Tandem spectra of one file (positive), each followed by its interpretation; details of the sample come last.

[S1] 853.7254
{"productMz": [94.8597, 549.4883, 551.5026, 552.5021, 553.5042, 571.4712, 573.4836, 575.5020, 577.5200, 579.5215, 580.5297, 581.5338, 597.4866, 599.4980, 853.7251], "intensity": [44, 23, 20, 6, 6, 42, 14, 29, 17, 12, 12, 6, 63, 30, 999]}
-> Likely formula C53H98O6 ([M+Na]+, ion C53H98NaO6+). Likely class: Glycerolipids. Estimated probability 0.95. RT = 14.3 min CE 22.5.

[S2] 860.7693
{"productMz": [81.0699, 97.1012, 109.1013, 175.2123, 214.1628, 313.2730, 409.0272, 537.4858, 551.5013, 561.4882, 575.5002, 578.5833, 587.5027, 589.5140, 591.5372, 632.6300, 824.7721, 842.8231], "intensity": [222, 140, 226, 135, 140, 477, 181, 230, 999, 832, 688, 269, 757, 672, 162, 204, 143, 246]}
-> Level 3: TG 51:3 | C54H98O6 | [M+NH4]+. RT = 14.3 min CE 22.5.

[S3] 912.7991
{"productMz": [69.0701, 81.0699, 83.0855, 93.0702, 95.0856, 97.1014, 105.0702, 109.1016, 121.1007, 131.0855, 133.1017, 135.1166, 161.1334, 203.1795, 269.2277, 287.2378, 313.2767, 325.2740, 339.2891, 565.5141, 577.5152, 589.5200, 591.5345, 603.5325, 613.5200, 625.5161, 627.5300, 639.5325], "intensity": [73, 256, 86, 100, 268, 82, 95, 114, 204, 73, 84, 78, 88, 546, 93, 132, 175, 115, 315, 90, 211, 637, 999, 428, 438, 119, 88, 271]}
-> Lipid: TG 55:5 (C58H102O6, [M+NH4]+). RT = 14.4 min CE 22.5.

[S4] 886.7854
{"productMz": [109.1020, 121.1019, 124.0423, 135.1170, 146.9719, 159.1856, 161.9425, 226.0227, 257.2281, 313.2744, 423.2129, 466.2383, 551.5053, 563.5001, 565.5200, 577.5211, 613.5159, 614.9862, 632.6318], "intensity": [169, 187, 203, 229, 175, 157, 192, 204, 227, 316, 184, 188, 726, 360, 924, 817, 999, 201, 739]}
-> Ion formula C56H104NO6+; adduct and structure open. Likely class: Glycerolipids. Estimated probability 1.00. RT = 14.4 min CE 22.5.

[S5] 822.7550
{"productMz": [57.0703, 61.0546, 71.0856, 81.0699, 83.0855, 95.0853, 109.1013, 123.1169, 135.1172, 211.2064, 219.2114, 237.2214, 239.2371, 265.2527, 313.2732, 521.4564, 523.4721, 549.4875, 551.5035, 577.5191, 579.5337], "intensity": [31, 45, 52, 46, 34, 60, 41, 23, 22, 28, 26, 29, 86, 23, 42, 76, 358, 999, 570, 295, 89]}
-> [M+NH4]+ of TG 48:1, C51H96O6 (rule-based lipid annotation). Sum composition; the individual chains are not resolved. RT = 14.4 min CE 22.5.

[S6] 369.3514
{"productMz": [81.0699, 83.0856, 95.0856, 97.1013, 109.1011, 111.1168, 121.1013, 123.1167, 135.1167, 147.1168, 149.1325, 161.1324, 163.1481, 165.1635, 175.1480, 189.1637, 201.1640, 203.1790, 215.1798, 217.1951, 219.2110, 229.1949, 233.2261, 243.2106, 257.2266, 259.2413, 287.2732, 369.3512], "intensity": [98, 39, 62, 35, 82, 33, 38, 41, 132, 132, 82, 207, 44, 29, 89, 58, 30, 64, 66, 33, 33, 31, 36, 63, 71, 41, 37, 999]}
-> Ion formula C27H45+; adduct and structure open. Likely class: Steroids and steroid derivatives. May be an in-source fragment. Estimated probability 1.00. RT = 14.4 min CE 22.5.

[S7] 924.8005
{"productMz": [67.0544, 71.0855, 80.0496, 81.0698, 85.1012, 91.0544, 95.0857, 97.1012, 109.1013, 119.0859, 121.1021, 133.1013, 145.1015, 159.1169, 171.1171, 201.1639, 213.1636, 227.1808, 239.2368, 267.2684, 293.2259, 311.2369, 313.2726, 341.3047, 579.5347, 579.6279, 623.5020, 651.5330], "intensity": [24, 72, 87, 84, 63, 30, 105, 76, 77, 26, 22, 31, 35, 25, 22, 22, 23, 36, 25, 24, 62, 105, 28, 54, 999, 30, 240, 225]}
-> Lipid: TG 56:6 (C59H102O6, [M+NH4]+). Sum composition; the individual chains are not resolved. RT = 14.4 min CE 22.5.

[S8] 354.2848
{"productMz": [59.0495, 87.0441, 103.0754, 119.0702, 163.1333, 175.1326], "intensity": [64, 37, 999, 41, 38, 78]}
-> Likely formula C17H36O6 ([M+NH4]+, ion C17H40NO6+). Likely class: Organooxygen compounds. Estimated probability 0.94. RT = 14.4 min CE 22.5.
Chance of each structure for C17H36O6 [M+NH4]+: CCCCOCCOCCOCOCCOCCOCCCC, p=0.24; other, p=0.76

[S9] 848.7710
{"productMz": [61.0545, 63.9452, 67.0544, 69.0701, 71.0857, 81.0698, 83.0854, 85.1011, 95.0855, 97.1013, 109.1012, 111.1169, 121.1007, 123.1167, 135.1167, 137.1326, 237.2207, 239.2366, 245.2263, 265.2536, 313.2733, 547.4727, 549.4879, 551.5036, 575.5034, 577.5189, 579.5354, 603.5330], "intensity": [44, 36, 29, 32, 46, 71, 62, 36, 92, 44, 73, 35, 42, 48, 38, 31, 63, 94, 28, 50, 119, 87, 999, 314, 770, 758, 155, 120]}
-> Level 3: TG 50:2 | C53H98O6 | [M+NH4]+. RT = 14.5 min CE 22.5.

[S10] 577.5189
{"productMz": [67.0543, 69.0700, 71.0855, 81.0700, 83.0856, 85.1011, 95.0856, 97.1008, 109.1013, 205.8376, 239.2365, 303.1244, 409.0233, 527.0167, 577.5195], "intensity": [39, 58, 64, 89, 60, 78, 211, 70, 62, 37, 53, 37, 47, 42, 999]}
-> Likely formula C37H70O5 ([M+H-H2O]+, ion C37H69O4+). Likely class: Glycerolipids. Estimated probability 0.90. RT = 14.5 min CE 22.5.

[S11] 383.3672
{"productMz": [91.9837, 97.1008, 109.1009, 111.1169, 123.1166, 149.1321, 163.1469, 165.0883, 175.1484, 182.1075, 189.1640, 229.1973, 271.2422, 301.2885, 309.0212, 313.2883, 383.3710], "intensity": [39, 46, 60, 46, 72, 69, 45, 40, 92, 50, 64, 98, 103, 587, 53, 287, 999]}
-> Not annotated. RT = 14.5 min CE 22.5.

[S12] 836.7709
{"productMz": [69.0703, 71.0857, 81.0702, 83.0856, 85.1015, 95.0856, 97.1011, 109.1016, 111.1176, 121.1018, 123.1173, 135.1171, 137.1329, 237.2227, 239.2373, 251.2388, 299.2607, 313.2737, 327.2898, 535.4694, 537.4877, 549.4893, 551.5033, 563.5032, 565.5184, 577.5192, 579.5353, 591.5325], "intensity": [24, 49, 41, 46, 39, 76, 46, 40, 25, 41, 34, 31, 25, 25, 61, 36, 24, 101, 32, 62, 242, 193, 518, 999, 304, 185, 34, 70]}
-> triacylglycerol; TG 49:1; C52H98O6; [M+NH4]+. Sum composition; the individual chains are not resolved. RT = 14.5 min CE 22.5.

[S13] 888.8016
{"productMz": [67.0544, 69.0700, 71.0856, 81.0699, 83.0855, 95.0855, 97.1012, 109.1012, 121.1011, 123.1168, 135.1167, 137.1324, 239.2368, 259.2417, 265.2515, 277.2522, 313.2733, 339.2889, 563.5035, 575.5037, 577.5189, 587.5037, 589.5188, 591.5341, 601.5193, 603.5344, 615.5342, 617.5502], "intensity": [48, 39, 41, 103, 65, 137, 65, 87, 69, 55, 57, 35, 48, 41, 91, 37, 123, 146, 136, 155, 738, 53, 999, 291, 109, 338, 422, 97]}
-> Lipid: TG 53:3 (C56H102O6, [M+NH4]+). RT = 14.5 min CE 22.5.

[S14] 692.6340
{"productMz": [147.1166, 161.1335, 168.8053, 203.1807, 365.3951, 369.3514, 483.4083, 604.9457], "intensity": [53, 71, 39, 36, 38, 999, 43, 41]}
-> cholesteryl ester; CE 20:3; C47H78O2; [M+NH4]+. RT = 14.5 min CE 22.5.

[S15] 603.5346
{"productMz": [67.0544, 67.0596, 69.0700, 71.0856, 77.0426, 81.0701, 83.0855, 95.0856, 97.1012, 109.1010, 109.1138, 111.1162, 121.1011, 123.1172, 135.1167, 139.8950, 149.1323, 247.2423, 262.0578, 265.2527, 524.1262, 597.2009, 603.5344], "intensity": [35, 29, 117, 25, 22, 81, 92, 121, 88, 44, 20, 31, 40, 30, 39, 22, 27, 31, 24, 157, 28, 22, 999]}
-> Ion formula C39H71O4+; adduct and structure open. Likely class: Glycerolipids. Estimated probability 1.00. RT = 14.5 min CE 22.5.

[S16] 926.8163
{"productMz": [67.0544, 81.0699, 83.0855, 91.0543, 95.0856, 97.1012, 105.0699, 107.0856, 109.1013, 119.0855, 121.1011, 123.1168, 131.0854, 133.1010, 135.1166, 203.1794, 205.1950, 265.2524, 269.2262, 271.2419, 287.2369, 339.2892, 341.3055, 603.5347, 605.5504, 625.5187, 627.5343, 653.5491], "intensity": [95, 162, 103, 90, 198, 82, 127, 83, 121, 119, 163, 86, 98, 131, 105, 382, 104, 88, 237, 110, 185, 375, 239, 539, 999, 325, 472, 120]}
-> [M+NH4]+ of TG 56:5, C59H104O6 (rule-based lipid annotation). Sum composition; the individual chains are not resolved. RT = 14.5 min CE 22.5.

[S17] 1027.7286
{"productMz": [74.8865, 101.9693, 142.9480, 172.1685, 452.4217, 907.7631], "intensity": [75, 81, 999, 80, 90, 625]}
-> Unassigned. RT = 14.5 min CE 22.5.

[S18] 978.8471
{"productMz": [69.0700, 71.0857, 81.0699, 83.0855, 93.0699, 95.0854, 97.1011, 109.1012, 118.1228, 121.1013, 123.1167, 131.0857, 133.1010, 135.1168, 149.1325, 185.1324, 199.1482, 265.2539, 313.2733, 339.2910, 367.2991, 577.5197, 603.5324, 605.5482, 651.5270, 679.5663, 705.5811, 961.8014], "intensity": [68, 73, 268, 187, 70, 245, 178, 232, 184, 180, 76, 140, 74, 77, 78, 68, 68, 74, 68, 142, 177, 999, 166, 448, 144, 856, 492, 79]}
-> Ion formula C63H112NO6+; adduct and structure open. Likely class: Glycerolipids. Estimated probability 0.99. RT = 14.6 min CE 22.5.

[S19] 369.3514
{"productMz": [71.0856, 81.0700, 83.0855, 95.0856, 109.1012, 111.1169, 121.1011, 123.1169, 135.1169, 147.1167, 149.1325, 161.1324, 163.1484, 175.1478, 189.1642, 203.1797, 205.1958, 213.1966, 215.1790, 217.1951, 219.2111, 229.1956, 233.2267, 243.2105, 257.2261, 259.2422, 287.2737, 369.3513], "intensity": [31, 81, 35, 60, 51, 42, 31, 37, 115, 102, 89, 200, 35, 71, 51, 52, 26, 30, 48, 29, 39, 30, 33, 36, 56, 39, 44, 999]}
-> Ion formula C27H45+; adduct and structure open. Likely class: Steroids and steroid derivatives. May be an in-source fragment. Estimated probability 1.00. RT = 14.6 min CE 22.5.

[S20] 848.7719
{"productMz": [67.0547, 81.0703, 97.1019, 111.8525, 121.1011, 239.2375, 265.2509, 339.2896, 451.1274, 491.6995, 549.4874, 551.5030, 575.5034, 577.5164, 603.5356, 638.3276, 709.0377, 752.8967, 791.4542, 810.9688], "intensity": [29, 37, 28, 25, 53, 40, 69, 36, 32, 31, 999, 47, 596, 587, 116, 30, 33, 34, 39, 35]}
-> triacylglycerol; TG 50:2; C53H98O6; [M+NH4]+. RT = 14.6 min CE 22.5.

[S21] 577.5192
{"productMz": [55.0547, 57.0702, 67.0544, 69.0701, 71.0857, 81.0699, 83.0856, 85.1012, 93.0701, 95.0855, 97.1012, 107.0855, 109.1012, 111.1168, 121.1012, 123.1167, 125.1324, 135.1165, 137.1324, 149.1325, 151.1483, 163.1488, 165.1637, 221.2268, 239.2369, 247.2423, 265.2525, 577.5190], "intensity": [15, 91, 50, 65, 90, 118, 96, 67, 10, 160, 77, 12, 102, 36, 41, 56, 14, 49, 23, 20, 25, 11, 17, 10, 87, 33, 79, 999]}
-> Ion formula C37H69O4+; adduct and structure open. Likely class: Glycerolipids. Estimated probability 1.00. RT = 14.6 min CE 22.5.

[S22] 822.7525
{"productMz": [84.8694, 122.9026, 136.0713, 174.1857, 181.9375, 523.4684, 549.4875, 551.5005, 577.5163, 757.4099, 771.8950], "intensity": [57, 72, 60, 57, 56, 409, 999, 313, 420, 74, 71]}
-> Lipid: TG 48:1 (C51H96O6, [M+NH4]+). RT = 14.6 min CE 22.5.

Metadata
Organism: Homo sapiens
Acquired on: Thermo Q Exactive Orbitrap
Study design: Monophasic lipid extraction was characterised in HepG2 cancer cells. Cells were treated with a desaturase inhibitor for 24 h and compared with untreated controls to see changes in lipid families.
Strain: HepG2
Time: 24 h
Material: HepG2 cells
Method: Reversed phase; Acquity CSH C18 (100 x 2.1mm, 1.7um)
Treatment: untreated control
Study: Monophasic lipidomics extraction in cancer cell line
